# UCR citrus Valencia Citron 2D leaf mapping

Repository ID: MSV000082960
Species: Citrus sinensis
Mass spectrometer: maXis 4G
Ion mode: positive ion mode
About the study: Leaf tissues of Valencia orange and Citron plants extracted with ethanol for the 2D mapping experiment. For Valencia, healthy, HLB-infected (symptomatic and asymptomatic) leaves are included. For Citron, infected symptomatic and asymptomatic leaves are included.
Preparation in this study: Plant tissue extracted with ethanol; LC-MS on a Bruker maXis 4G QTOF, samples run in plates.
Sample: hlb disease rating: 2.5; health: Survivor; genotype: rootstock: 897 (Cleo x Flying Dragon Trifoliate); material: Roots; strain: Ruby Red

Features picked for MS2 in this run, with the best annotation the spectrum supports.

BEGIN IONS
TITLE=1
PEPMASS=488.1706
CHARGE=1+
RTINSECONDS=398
488.171 100 C24H25F3N5OS+ precursor
272.055 59
244.061 48
470.162 19 C24H23F3N5S+ (loss of H2O)
273.061 18
201.042 8
274.070 7 C15H9F3N2+•
471.169 6
245.064 5
270.073 3 C16H13FNS+
END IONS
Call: Best formula C24H24F3N5OS as [M+H]+; not identified further.

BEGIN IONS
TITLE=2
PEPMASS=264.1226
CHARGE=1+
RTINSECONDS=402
134.059 100 C8H8NO+
113.059 23 C6H9O2+
264.124 21 C14H18NO4+ precursor
151.063 9
135.061 6
133.053 3
114.062 2
END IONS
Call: Ion C14H18NO4+, likely [M+H]+ of C14H17NO4; structure open. Class: Benzene and substituted derivatives.

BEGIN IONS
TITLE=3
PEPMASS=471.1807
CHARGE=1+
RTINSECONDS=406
471.180 100 C29H27O6+ precursor
189.054 57 C11H9O3+
203.070 35 C12H11O3+
175.040 20
269.118 20
297.148 20
349.071 14
131.049 13 C9H7O+
255.102 11
283.133 9
END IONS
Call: Ion C29H27O6+, likely [M+H]+ of C29H26O6; structure open. Class: Coumarins and derivatives.

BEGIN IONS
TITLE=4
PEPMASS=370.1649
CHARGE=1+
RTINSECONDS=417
134.059 100 C8H8NO+
370.165 66 C21H24NO5+ precursor
218.117 44 C13H16NO2+
152.071 23
161.096 17 C11H13O+
219.104 8
119.048 7 C8H7O+
135.062 5
162.100 4
273.075 4
END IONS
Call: Ion formula C21H24NO5+; adduct and structure open.

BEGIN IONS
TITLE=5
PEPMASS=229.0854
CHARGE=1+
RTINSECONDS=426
229.085 100 C14H13O3+ precursor
175.039 12 C10H7O3+ (loss of C4H6)
187.038 6 C11H7O3+ (loss of C3H6)
159.043 5 C10H7O2+ (loss of C4H6O)
201.054 3 C12H9O3+ (loss of C2H4)
147.043 2 C9H7O2+ (loss of C5H6O)
131.049 2 C9H7O+ (loss of C5H6O2)
187.075 2 C12H11O2+ (loss of C2H2O)
214.060 2
173.057 1
END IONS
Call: Ion formula C14H13O3+; adduct and structure open.
